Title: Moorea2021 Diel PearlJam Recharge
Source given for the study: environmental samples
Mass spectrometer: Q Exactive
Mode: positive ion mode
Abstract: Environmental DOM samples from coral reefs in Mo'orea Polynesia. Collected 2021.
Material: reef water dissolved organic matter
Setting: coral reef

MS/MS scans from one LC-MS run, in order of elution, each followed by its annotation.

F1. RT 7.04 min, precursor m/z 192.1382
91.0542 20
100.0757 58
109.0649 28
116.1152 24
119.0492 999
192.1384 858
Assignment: Composition C12H18NO+; not identified further. Likely class: Benzene and substituted derivatives. (p = 1.00).
Assigned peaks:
  100.0757 C5H10NO+ loss of C7H8
  119.0492 C8H7O+ loss of C4H11N
  192.1384 precursor

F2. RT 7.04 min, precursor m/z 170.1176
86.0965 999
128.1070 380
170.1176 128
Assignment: Composition C9H16NO2+; not identified further. May be an in-source fragment. (p = 0.99).
Assigned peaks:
  86.0965 C5H12N+ loss of C4H4O2
  128.1070 C7H14NO+ loss of C2H2O
  170.1176 precursor

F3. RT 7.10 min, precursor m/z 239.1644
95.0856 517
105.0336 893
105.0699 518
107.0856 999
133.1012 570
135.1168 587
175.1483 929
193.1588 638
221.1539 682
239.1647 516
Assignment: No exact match. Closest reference: 5-hydroxyculmorin, CC1(C)C(O)CCC2(C)C3C(O)CC2(C)C(O)C31 ([M+H-H2O]+ 237.1849), shifted by +1.9793 (+O -CH2). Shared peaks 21, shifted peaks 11. Ion formula C14H23O3+. The formula is firmer than the structure.
Assigned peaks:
  95.0856 C7H11+
  105.0699 C8H9+
  107.0856 C8H11+
  133.1012 C10H13+
  135.1168 C10H15+
  175.1483 C13H19+ loss of CH2O2 + H2O
  193.1588 C13H21O+ loss of CH2O2
  221.1539 C14H21O2+ loss of H2O
  239.1647 precursor

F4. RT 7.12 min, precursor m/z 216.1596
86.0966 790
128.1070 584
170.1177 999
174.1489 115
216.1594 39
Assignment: Composition C11H22NO3+; not identified further. Likely class: Carboxylic acids and derivatives. (p = 1.00).
Assigned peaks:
  86.0966 C5H12N+
  128.1070 C7H14NO+ loss of C4H8O2
  170.1177 C9H16NO2+ loss of C2H6O
  174.1489 C9H20NO2+ loss of C2H2O
  216.1594 precursor

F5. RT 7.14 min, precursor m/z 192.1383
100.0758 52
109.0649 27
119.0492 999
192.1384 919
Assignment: Composition C12H18NO+; not identified further. Likely class: Benzene and substituted derivatives. (p = 1.00).
Assigned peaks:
  100.0758 C5H10NO+ loss of C7H8
  119.0492 C8H7O+ loss of C4H11N
  192.1384 precursor

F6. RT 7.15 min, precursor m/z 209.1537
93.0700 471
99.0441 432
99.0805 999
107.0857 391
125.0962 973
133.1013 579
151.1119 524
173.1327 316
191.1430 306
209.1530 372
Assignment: Composition C13H21O2+; not identified further. (p = 1.00).
Assigned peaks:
  93.0700 C7H9+
  99.0441 C5H7O2+
  99.0805 C6H11O+
  107.0857 C8H11+
  125.0962 C8H13O+ loss of C5H8O
  133.1013 C10H13+ loss of C3H8O2
  151.1119 C10H15O+ loss of C3H6O
  173.1327 C13H17+ loss of 2 H2O
  191.1430 C13H19O+ loss of H2O
  209.1530 precursor

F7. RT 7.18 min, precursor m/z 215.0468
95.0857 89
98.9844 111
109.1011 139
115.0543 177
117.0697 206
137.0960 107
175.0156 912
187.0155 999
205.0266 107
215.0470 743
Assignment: Composition C9H12O4P+; not identified further. (p = 0.97).
Assigned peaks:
  95.0857 C7H11+
  98.9844 H4O4P+
  115.0543 C9H7+ loss of H5O4P
  117.0697 C9H9+ loss of H3PO4
  175.0156 C6H8O4P+ loss of C3H4
  187.0155 C7H8O4P+ loss of C2H4
  215.0470 precursor

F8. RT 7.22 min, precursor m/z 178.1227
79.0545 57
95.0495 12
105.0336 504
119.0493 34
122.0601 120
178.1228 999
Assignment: Likely formula C11H15NO ([M+H]+, ion C11H16NO+). (p = 0.93).
Assigned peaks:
  79.0545 C6H7+ loss of C5H9NO
  105.0336 C7H5O+ loss of C4H11N
  119.0493 C8H7O+ loss of C3H9N
  122.0601 C7H8NO+ loss of C4H8
  178.1228 precursor
Candidates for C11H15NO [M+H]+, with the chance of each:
  Rebemide, CCN(CC)C(=O)c1ccccc1 0.26
  N-(2-methylpropyl)benzamide, CC(C)CNC(=O)c1ccccc1 0.14
  N-Butylbenzamide, CCCCNC(=O)c1ccccc1 0.04
  something else 0.56

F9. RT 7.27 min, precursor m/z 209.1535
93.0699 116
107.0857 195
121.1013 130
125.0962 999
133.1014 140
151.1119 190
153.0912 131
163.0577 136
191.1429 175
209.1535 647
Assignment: Composition C13H21O2+; not identified further. (p = 1.00).
Assigned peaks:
  93.0699 C7H9+
  107.0857 C8H11+
  121.1013 C9H13+ loss of C4H8O2
  125.0962 C8H13O+ loss of C5H8O
  133.1014 C10H13+ loss of C3H8O2
  151.1119 C10H15O+ loss of C3H6O
  153.0912 C9H13O2+ loss of C4H8
  191.1429 C13H19O+ loss of H2O
  209.1535 precursor

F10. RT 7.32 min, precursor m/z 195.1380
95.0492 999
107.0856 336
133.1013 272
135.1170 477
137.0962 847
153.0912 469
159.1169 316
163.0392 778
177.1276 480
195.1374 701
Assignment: Composition C12H19O2+; not identified further. (p = 1.00).
Assigned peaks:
  95.0492 C6H7O+
  107.0856 C8H11+ loss of C4H8O2
  133.1013 C10H13+ loss of C2H6O2
  135.1170 C10H15+ loss of C2H4O2
  137.0962 C9H13O+ loss of C3H6O
  153.0912 C9H13O2+ loss of C3H6
  159.1169 C12H15+ loss of 2 H2O
  177.1276 C12H17O+ loss of H2O
  195.1374 precursor

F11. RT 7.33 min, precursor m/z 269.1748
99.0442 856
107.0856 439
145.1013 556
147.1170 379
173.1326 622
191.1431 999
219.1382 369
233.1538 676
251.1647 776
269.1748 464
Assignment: Composition C15H25O4+; not identified further. (p = 1.00).
Assigned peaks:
  99.0442 C5H7O2+
  107.0856 C8H11+
  145.1013 C11H13+
  147.1170 C11H15+
  173.1326 C13H17+ loss of C2H8O4
  191.1431 C13H19O+ loss of C2H6O3
  219.1382 C14H19O2+ loss of CH6O2
  233.1538 C15H21O2+ loss of 2 H2O
  251.1647 C15H23O3+ loss of H2O
  269.1748 precursor

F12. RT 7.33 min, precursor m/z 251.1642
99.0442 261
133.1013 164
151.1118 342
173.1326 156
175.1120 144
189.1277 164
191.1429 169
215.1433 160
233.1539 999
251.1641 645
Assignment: Level 3: related to the [M+H]+ ion of parthenolide, C=C1C(=O)OC2C1CCC(C)=CCCC1(C)OC21, with +H2 (+2.0157 Da). (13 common, 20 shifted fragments) Formula C15H22O3, [M+H]+. The scaffold is a hypothesis. Possibly an in-source product of F11.
Assigned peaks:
  133.1013 C10H13+
  173.1326 C13H17+ loss of C2H6O3
  175.1120 C12H15O+ loss of C3H8O2
  189.1277 C13H17O+ loss of C2H6O2
  191.1429 C13H19O+ loss of C2H4O2
  215.1433 C15H19O+ loss of 2 H2O
  233.1539 C15H21O2+ loss of H2O
  251.1641 precursor

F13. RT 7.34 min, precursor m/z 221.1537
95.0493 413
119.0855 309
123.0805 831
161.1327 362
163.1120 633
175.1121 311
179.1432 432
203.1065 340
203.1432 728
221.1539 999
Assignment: Composition C14H21O2+; not identified further. (p = 0.99).
Assigned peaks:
  95.0493 C6H7O+
  119.0855 C9H11+
  123.0805 C8H11O+ loss of C6H10O
  161.1327 C12H17+ loss of C2H4O2
  163.1120 C11H15O+ loss of C3H6O
  175.1121 C12H15O+ loss of C2H6O
  179.1432 C12H19O+ loss of C2H2O
  203.1432 C14H19O+ loss of H2O
  221.1539 precursor

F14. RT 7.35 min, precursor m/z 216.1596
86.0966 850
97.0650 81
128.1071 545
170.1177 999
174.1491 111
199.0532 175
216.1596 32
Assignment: [M+H]+ of C11H21NO3: Ethyl 3-(N-butylacetamido)propionate, CCCCN(CCC(=O)OCC)C(C)=O. Likely class: Carboxylic acids and derivatives. (p = 0.95).
Assigned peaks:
  86.0966 C5H12N+
  97.0650 C6H9O+
  128.1071 C7H14NO+ (piece *CN(CCCC)C(C)=O)
  170.1177 C9H16NO2+ loss of C2H6O
  174.1491 C9H20NO2+ loss of C2H2O
  216.1596 precursor
Candidates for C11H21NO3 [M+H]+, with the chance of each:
  Ethyl 3-(N-butylacetamido)propionate, CCCCN(CCC(=O)OCC)C(C)=O 0.95
  something else 0.05

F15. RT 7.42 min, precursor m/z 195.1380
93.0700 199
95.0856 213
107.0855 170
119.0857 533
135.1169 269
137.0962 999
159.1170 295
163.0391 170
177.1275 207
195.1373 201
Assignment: Composition C12H19O2+; not identified further. (p = 1.00).
Assigned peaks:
  93.0700 C7H9+
  95.0856 C7H11+
  107.0855 C8H11+ loss of C4H8O2
  119.0857 C9H11+ loss of C3H8O2
  135.1169 C10H15+ loss of C2H4O2
  137.0962 C9H13O+ loss of C3H6O
  159.1170 C12H15+ loss of 2 H2O
  177.1275 C12H17O+ loss of H2O
  195.1373 precursor

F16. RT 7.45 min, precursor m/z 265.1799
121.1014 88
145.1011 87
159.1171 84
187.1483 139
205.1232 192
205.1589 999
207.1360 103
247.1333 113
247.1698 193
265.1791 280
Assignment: Composition C16H25O3+; not identified further. (p = 1.00).
Assigned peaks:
  121.1014 C9H13+
  145.1011 C11H13+
  159.1171 C12H15+
  187.1483 C14H19+ loss of C2H6O3
  205.1232 C13H17O2+ loss of C3H8O
  205.1589 C14H21O+ loss of C2H4O2
  247.1698 C16H23O2+ loss of H2O
  265.1791 precursor

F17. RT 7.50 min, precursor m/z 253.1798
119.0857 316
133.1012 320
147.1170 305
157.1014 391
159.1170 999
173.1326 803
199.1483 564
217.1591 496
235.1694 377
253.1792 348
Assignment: Likely formula C15H24O3 ([M+H]+, ion C15H25O3+). (p = 0.84).
Assigned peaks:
  119.0857 C9H11+
  133.1012 C10H13+
  147.1170 C11H15+
  157.1014 C12H13+ loss of C3H12O3
  159.1170 C12H15+ loss of C3H10O3
  173.1326 C13H17+ loss of C2H8O3
  199.1483 C15H19+ loss of 3 H2O
  217.1591 C15H21O+ loss of 2 H2O
  235.1694 C15H23O2+ loss of H2O
  253.1792 precursor

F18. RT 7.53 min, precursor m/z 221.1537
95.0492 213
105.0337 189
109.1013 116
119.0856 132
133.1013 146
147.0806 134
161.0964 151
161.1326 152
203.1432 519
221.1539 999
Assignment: Composition C14H21O2+; not identified further. (p = 1.00).
Assigned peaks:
  95.0492 C6H7O+
  105.0337 C7H5O+
  109.1013 C8H13+
  119.0856 C9H11+
  133.1013 C10H13+ loss of C4H8O2
  147.0806 C10H11O+ loss of C4H10O
  161.0964 C11H13O+ loss of C3H8O
  161.1326 C12H17+ loss of C2H4O2
  203.1432 C14H19O+ loss of H2O
  221.1539 precursor

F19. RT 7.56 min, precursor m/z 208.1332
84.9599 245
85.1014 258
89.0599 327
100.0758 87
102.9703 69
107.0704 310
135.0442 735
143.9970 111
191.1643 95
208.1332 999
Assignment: Composition C12H18NO2+; not identified further. Likely class: Benzene and substituted derivatives. (p = 1.00).
Assigned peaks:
  85.1014 C6H13+
  100.0758 C5H10NO+
  135.0442 C8H7O2+ loss of C4H11N
  208.1332 precursor

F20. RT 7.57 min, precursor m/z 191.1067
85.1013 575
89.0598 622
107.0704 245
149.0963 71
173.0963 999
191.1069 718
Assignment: Composition C12H15O2+; not identified further. (p = 1.00).
Assigned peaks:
  149.0963 C10H13O+ loss of C2H2O
  173.0963 C12H13O+ loss of H2O
  191.1069 precursor

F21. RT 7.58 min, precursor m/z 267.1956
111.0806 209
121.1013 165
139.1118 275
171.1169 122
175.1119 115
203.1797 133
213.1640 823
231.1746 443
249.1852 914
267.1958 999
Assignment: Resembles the [M+H-H2O]+ spectrum of aphidicolin (CC1(CO)C(O)CCC2(C)C1CCC1CC3CC12CCC3(O)CO, m/z 321.2424); the precursor differs by -C4H6. (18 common, 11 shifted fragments) That gives C16H27O3+. The formula is firmer than the structure.
Assigned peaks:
  121.1013 C9H13+
  171.1169 C13H15+ loss of C3H12O3
  203.1797 C15H23+ loss of CH2O2 + H2O
  213.1640 C16H21+ loss of 3 H2O
  231.1746 C16H23O+ loss of 2 H2O
  249.1852 C16H25O2+ loss of H2O
  267.1958 precursor

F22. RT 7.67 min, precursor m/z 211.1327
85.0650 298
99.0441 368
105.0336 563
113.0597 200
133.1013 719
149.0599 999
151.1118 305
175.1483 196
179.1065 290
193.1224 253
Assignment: Composition C12H19O3+; not identified further. (p = 1.00).
Assigned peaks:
  85.0650 C5H9O+
  99.0441 C5H7O2+
  105.0336 C7H5O+
  113.0597 C6H9O2+ loss of C6H10O
  133.1013 C10H13+ loss of C2H6O3
  149.0599 C9H9O2+ loss of C3H10O
  151.1118 C10H15O+ loss of C2H4O2
  179.1065 C11H15O2+ loss of CH4O
  193.1224 C12H17O2+ loss of H2O

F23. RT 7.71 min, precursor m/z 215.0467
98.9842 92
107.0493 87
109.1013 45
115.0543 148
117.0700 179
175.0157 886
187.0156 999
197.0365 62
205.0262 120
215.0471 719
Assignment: Composition C9H12O4P+; not identified further. (p = 0.97).
Assigned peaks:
  98.9842 H4O4P+
  107.0493 C7H7O+
  115.0543 C9H7+ loss of H5O4P
  117.0700 C9H9+ loss of H3PO4
  175.0157 C6H8O4P+ loss of C3H4
  187.0156 C7H8O4P+ loss of C2H4
  197.0365 C9H10O3P+ loss of H2O
  215.0471 precursor

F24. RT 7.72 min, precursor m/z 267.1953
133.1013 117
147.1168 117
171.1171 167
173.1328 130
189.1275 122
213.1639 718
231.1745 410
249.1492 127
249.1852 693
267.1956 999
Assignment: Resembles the [M+H-H2O]+ spectrum of aphidicolin (CC1(CO)C(O)CCC2(C)C1CCC1CC3CC12CCC3(O)CO, m/z 321.2424); the precursor differs by -C4H6. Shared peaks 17, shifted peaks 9. Ion formula C16H27O3+. The link is tentative.
Assigned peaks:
  133.1013 C10H13+
  147.1168 C11H15+
  171.1171 C13H15+ loss of C3H12O3
  173.1328 C13H17+ loss of C3H10O3
  189.1275 C13H17O+ loss of C3H10O2
  213.1639 C16H21+ loss of 3 H2O
  231.1745 C16H23O+ loss of 2 H2O
  249.1852 C16H25O2+ loss of H2O
  267.1956 precursor

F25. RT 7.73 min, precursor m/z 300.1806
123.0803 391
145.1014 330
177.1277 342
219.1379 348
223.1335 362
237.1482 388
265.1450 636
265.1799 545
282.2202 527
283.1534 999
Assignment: Likely formula C15H22O5 ([M+NH4]+, ion C15H26NO5+). (p = 1.00).
Assigned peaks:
  123.0803 C8H11O+
  145.1014 C11H13+
  177.1277 C12H17O+
  219.1379 C14H19O2+ loss of CH7NO3
  223.1335 C13H19O3+ loss of C2H7NO2
  237.1482 C14H21O3+ loss of CH5NO2
  283.1534 C15H23O5+ loss of NH3
Candidates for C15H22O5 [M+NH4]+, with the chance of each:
  artemisinin, CC1CCC2C(C)C(=O)OC3OC4(C)CCC1C32OO4 0.16
  CC1CCC2C(C)C(=O)OC3OC4CC1C32OC4(C)O 0.08
  CC1CCC2CC(=O)OC3(C)OC4(C)CCC1C23OO4 0.08
  CC1COC2OC3(C)CCC4C(C)C(=O)CC1C24OO3 0.06
  3,4-dimethyl-5-carboxyethyl-2-furanhexanoic acid, Cc1c(CCCCCC(=O)O)oc(CCC(=O)O)c1C 0.05
  something else 0.57

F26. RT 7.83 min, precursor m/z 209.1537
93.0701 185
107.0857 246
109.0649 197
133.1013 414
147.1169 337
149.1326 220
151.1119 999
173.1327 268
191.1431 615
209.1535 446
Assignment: Composition C13H21O2+; not identified further. (p = 1.00).
Assigned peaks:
  93.0701 C7H9+
  107.0857 C8H11+
  109.0649 C7H9O+
  133.1013 C10H13+ loss of C3H8O2
  147.1169 C11H15+ loss of C2H6O2
  149.1326 C11H17+ loss of C2H4O2
  151.1119 C10H15O+ loss of C3H6O
  173.1327 C13H17+ loss of 2 H2O
  191.1431 C13H19O+ loss of H2O
  209.1535 precursor

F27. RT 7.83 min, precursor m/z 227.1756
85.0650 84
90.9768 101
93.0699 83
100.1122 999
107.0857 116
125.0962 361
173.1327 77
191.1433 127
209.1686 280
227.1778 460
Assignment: Composition C12H23N2O2+; not identified further. (p = 0.91).
Assigned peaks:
  85.0650 C5H9O+
  93.0699 C7H9+
  100.1122 C6H14N+
  107.0857 C8H11+
  125.0962 C8H13O+
  227.1778 precursor

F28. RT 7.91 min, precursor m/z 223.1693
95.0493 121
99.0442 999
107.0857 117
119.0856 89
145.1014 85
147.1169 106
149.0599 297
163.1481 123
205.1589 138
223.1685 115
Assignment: Composition C14H23O2+; not identified further. (p = 1.00).
Assigned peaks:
  95.0493 C6H7O+
  99.0442 C5H7O2+
  107.0857 C8H11+
  119.0856 C9H11+
  145.1014 C11H13+ loss of C3H10O2
  147.1169 C11H15+ loss of C3H8O2
  163.1481 C12H19+ loss of C2H4O2
  205.1589 C14H21O+ loss of H2O
  223.1685 precursor

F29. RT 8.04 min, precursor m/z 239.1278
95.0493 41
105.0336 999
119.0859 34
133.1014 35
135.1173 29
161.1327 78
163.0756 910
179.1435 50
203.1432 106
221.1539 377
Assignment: Likely formula C13H18O4 ([M+H]+, ion C13H19O4+). Likely class: Benzene and substituted derivatives. (p = 0.95).
Assigned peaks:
  95.0493 C6H7O+
  105.0336 C7H5O+
  161.1327 C12H17+ loss of CH2O4
  163.0756 C10H11O2+ loss of C3H8O2

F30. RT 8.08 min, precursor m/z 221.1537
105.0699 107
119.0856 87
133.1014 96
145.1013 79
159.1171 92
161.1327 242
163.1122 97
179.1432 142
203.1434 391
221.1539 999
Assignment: Composition C14H21O2+; not identified further. (p = 0.99).
Assigned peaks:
  105.0699 C8H9+
  119.0856 C9H11+
  133.1014 C10H13+ loss of C4H8O2
  145.1013 C11H13+ loss of C3H8O2
  159.1171 C12H15+ loss of C2H6O2
  161.1327 C12H17+ loss of C2H4O2
  163.1122 C11H15O+ loss of C3H6O
  179.1432 C12H19O+ loss of C2H2O
  203.1434 C14H19O+ loss of H2O
  221.1539 precursor

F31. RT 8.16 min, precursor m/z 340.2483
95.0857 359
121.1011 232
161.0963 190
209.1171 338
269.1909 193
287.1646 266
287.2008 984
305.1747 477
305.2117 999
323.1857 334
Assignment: Likely formula C19H30O4 ([M+NH4]+, ion C19H34NO4+). (p = 0.95).
Assigned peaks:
  95.0857 C7H11+
  121.1011 C9H13+
  161.0963 C11H13O+
  209.1171 C12H17O3+
  269.1909 C19H25O+ loss of H9NO3
  287.2008 C19H27O2+ loss of 2 H2O + NH3
  305.2117 C19H29O3+ loss of H2O + NH3

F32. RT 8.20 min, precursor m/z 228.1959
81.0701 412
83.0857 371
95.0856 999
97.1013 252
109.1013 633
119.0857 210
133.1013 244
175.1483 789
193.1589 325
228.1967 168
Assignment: Composition C13H26NO2+; not identified further. Likely class: Fatty Acyls. (p = 1.00).
Assigned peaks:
  81.0701 C6H9+
  83.0857 C6H11+
  95.0856 C7H11+
  97.1013 C7H13+
  109.1013 C8H13+
  119.0857 C9H11+
  133.1013 C10H13+ loss of C3H13NO2
  175.1483 C13H19+ loss of 2 H2O + NH3
  193.1589 C13H21O+ loss of H2O + NH3
  228.1967 precursor

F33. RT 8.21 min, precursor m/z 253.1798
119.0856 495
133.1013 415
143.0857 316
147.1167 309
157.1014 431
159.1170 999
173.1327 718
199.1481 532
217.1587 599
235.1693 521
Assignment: Likely formula C15H24O3 ([M+H]+, ion C15H25O3+). (p = 0.84).
Assigned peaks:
  119.0856 C9H11+
  133.1013 C10H13+
  147.1167 C11H15+
  157.1014 C12H13+ loss of C3H12O3
  159.1170 C12H15+ loss of C3H10O3
  173.1327 C13H17+ loss of C2H8O3
  199.1481 C15H19+ loss of 3 H2O
  217.1587 C15H21O+ loss of 2 H2O
  235.1693 C15H23O2+ loss of H2O

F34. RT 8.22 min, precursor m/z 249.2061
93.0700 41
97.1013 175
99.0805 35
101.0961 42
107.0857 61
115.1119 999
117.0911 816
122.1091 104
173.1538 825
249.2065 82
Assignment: Likely formula C13H28O4 ([M+H]+, ion C13H29O4+). Likely class: Organooxygen compounds. (p = 0.97).
Assigned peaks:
  93.0700 C7H9+
  97.1013 C7H13+
  101.0961 C6H13O+
  107.0857 C8H11+
  115.1119 C7H15O+
  117.0911 C6H13O2+
  173.1538 C10H21O2+ loss of C3H8O2
  249.2065 precursor
Candidates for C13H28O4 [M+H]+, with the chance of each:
  Tri(propylene glycol) butyl ether, CCCCOCC(C)OCC(C)OCC(C)O 0.30
  2-[2-(2-butoxypropoxy)propoxy]propan-1-ol, CCCCOC(C)COC(C)COC(C)CO 0.08
  1-[1-(2-butoxypropoxy)propan-2-yloxy]propan-2-ol, CCCCOC(C)COCC(C)OCC(C)O 0.04
  something else 0.58

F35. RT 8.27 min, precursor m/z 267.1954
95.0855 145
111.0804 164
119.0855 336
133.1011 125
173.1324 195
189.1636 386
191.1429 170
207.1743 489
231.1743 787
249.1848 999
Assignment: Composition C16H27O3+; not identified further. (p = 1.00).
Assigned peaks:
  95.0855 C7H11+
  111.0804 C7H11O+
  119.0855 C9H11+
  133.1011 C10H13+
  173.1324 C13H17+ loss of C3H10O3
  189.1636 C14H21+ loss of C2H6O3
  191.1429 C13H19O+ loss of C3H8O2
  207.1743 C14H23O+ loss of C2H4O2
  231.1743 C16H23O+ loss of 2 H2O
  249.1848 C16H25O2+ loss of H2O

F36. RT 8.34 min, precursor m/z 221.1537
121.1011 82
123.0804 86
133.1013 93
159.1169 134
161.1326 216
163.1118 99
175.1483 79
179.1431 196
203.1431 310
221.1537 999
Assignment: Composition C14H21O2+; not identified further. (p = 0.99).
Assigned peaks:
  121.1011 C9H13+
  123.0804 C8H11O+ loss of C6H10O
  133.1013 C10H13+ loss of C4H8O2
  159.1169 C12H15+ loss of C2H6O2
  161.1326 C12H17+ loss of C2H4O2
  163.1118 C11H15O+ loss of C3H6O
  175.1483 C13H19+ loss of CH2O2
  179.1431 C12H19O+ loss of C2H2O
  203.1431 C14H19O+ loss of H2O
  221.1537 precursor

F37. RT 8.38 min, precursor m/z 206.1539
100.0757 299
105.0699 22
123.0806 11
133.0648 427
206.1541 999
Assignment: Likely formula C13H19NO ([M+H]+, ion C13H20NO+). Likely class: Benzene and substituted derivatives. (p = 0.99).
Assigned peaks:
  100.0757 C5H10NO+
  105.0699 C8H9+
  133.0648 C9H9O+ loss of C4H11N
  206.1541 precursor

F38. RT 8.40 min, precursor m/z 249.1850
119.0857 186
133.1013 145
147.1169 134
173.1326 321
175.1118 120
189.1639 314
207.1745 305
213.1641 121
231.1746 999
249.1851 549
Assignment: Composition C16H25O2+; not identified further. Likely class: Prenol lipids. (p = 1.00).
Assigned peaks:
  119.0857 C9H11+
  133.1013 C10H13+
  147.1169 C11H15+
  173.1326 C13H17+ loss of C3H8O2
  175.1118 C12H15O+ loss of C4H10O
  189.1639 C14H21+ loss of C2H4O2
  207.1745 C14H23O+ loss of C2H2O
  213.1641 C16H21+ loss of 2 H2O
  231.1746 C16H23O+ loss of H2O
  249.1851 precursor
